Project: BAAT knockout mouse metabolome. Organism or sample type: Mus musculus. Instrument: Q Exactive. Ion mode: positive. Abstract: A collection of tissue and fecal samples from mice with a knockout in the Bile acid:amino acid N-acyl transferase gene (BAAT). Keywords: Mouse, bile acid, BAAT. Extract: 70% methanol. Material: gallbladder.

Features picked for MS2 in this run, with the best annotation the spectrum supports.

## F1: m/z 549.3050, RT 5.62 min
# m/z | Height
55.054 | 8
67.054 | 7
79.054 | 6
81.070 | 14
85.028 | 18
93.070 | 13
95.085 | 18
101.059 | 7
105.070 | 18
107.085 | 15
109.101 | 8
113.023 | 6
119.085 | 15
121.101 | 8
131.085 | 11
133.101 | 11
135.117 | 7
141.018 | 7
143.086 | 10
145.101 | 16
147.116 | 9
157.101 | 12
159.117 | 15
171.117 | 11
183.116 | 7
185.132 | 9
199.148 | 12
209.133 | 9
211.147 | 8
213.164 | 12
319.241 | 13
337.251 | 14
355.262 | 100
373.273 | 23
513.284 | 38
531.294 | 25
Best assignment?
Fragments: 531.294 C30H43O8+, 513.284 C30H41O7+, 373.273 C24H37O3+, 355.262 C24H35O2+, 105.070 C8H9+, 85.028 C4H5O2+. Composition C30H45O9+; not identified further. Class: Steroids and steroid derivatives.

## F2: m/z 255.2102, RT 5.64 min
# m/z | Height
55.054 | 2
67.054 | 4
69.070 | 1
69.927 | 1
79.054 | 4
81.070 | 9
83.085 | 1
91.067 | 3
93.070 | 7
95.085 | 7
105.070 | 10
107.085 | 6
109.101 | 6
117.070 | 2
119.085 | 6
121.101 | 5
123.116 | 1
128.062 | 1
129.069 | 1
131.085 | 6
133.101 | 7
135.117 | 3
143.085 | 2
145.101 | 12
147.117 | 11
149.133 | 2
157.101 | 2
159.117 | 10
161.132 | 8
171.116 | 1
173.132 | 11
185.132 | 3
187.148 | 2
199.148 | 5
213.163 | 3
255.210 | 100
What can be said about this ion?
Composition C19H27+; not identified further. Class: Steroids and steroid derivatives.

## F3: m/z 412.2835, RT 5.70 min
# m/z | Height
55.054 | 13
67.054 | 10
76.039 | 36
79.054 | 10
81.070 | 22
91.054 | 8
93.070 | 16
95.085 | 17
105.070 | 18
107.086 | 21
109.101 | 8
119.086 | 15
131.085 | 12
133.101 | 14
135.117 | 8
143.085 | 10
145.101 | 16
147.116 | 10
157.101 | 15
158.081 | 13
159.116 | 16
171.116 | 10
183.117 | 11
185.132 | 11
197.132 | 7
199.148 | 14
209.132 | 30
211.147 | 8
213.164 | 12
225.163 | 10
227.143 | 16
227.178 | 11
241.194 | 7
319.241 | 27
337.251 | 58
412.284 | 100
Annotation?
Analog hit: glycodeoxycholic acid | CC(CCC(=O)NCC(=O)O)C1CCC2C3CCC4CC(O)CCC4(C)C3CC(O)C12C | [M+H-2H2O]+ | delta -2.0157 | -H2. That gives C26H38NO3+. The scaffold is a hypothesis.

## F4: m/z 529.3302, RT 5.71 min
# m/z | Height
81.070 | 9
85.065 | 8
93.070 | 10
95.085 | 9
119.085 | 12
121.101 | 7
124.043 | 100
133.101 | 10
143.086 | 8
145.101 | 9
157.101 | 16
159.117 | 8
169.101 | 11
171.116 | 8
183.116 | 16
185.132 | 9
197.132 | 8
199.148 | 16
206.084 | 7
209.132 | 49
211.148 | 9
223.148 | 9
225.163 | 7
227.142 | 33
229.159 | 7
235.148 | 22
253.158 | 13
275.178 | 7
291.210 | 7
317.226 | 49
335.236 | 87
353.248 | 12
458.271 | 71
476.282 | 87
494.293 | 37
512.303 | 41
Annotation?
Level 3: related to the [M+NH4]+ ion of a known compound, CC(CCC(=O)NCCS(=O)(=O)O)C1CCC2C3C(O)CC4CC(=O)CCC4(C)C3CC(O)C12C, with +CH2 -O (-1.9793 Da). That gives C27H45NO6S ([M+NH4]+). The scaffold is a hypothesis.

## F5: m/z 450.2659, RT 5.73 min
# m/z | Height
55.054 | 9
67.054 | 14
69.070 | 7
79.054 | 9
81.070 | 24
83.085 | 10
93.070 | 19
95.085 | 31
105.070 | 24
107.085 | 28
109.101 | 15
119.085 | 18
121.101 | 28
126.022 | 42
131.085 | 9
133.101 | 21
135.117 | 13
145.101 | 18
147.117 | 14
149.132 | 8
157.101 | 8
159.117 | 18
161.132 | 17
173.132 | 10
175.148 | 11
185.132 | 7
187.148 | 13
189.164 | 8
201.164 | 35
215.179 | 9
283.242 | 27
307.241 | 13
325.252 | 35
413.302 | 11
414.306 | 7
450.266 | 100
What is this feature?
Main product ions: 325.252 C23H33O+, 201.164 C15H21+, 126.022 C2H8NO3S+. Composition C25H40NO4S+; not identified further. Class: Steroids and steroid derivatives.

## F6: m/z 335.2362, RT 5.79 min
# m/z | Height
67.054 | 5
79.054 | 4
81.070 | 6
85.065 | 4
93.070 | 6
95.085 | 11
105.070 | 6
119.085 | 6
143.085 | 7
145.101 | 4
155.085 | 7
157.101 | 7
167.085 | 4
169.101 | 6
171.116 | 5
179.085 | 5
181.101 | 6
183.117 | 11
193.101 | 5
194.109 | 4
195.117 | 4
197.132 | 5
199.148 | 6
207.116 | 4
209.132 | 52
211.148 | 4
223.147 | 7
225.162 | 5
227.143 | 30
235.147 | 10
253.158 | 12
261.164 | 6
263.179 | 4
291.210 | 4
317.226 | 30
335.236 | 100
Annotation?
Best ion formula, uncertain: C24H31O+. Possibly formed in the source.

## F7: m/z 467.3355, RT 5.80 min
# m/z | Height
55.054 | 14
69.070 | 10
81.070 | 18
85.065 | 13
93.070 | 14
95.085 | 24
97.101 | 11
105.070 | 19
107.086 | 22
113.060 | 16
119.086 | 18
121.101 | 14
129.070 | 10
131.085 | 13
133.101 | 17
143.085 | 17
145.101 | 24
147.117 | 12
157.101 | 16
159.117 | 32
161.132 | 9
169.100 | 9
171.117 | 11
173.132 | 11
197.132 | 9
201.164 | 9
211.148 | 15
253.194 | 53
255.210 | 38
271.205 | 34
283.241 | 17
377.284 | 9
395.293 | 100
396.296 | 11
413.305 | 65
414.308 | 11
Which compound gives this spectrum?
Peaks explained: 413.305 C27H41O3+, 395.293 C27H39O2+, 255.210 C19H27+, 253.194 C19H25+, 159.117 C12H15+, 145.101 C11H13+. Likely formula C27H46O6 ([M+H]+, ion C27H47O6+). Class: Steroids and steroid derivatives.
Possible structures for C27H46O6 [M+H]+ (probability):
CC(CCC(O)C(C)C1C(O)CC2C3C(O)CC4CC(O)CCC4(C)C3CCC21C)C(=O)O, p=0.23
CC(CCC(O)C(C)C1CCC2C3C(O)CC4CC(O)CCC4(C)C3CC(O)C12C)C(=O)O, p=0.13
CC(CCC(O)C(C)C1CC(O)C2C3C(O)CC4CC(O)CCC4(C)C3CCC12C)C(=O)O, p=0.05
something else, p=0.59

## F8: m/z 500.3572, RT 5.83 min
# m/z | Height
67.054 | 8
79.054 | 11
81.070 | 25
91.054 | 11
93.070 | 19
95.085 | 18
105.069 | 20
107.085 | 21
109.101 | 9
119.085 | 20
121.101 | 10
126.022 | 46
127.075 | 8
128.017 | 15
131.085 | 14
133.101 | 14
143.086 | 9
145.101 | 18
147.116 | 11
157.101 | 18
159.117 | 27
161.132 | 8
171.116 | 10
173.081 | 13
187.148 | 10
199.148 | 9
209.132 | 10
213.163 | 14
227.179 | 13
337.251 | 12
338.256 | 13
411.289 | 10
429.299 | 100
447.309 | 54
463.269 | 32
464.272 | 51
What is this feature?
Assigned ions: 447.309 C27H43O5+, 429.299 C27H41O4+. Likely formula C27H46O7 ([M+NH4]+, ion C27H50NO7+). Class: Steroids and steroid derivatives.
Possible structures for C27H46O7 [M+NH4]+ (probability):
CC(CCC(=O)OCC(O)CO)C1CCC2C3C(O)CC4CC(O)CCC4(C)C3CC(O)C12C (in silico), p=0.12
CC(CCC(=O)OC(CO)CO)C1CCC2C3C(O)CC4CC(O)CCC4(C)C3CC(O)C12C (in silico), p=0.04
something else, p=0.84

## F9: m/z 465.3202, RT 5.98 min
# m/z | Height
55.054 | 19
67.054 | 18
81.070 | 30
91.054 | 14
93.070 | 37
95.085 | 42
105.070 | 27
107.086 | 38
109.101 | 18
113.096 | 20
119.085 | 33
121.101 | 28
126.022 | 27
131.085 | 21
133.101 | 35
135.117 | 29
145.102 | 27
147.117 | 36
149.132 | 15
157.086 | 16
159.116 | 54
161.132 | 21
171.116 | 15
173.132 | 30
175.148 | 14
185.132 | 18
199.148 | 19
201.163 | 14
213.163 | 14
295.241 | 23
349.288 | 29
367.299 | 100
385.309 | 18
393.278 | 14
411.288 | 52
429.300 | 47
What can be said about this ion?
Likely formula C27H44O6 ([M+H]+, ion C27H45O6+). Class: Steroids and steroid derivatives.

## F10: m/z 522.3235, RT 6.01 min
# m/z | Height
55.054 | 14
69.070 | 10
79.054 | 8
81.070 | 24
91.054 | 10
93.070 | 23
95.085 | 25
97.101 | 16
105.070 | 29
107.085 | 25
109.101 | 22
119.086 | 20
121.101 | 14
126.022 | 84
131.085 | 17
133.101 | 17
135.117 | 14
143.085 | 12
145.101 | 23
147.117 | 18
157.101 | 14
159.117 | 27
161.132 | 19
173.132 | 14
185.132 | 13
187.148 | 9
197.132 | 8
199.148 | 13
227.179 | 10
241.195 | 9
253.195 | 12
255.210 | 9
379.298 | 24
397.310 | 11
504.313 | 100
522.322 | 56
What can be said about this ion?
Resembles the [M+H-2H2O]+ spectrum of Taurocholic acid (CC(CCC(=O)NCCS(=O)(=O)O)C1CCC2C3C(O)CC4CC(O)CCC4(C)C3CC(O)C12C, m/z 480.2778); the precursor differs by +C3H6. That gives C29H48NO5S+. The formula is firmer than the structure.

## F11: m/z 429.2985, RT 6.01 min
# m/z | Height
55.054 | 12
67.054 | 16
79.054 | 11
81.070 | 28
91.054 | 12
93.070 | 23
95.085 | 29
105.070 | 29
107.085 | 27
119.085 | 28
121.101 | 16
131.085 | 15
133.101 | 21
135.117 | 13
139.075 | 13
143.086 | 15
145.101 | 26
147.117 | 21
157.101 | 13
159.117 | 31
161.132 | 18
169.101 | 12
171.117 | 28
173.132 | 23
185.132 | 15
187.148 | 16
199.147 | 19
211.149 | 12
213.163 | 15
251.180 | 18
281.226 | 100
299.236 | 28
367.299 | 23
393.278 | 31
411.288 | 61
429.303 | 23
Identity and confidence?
Fragments: 411.288 C27H39O3+, 393.278 C27H37O2+, 281.226 C21H29+, 159.117 C12H15+, 105.070 C8H9+, 95.085 C7H11+. Composition C27H41O4+; not identified further. Class: Steroids and steroid derivatives.

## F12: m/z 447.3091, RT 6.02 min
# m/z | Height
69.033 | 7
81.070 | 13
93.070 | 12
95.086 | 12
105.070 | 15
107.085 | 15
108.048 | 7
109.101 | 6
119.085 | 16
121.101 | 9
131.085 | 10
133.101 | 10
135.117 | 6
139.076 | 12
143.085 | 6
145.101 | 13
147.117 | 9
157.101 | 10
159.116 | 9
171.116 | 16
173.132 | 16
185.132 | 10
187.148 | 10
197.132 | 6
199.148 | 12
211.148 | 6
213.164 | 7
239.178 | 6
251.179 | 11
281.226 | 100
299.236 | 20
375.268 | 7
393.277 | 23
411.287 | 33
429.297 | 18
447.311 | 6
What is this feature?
Composition C27H43O5+; not identified further. Class: Steroids and steroid derivatives.
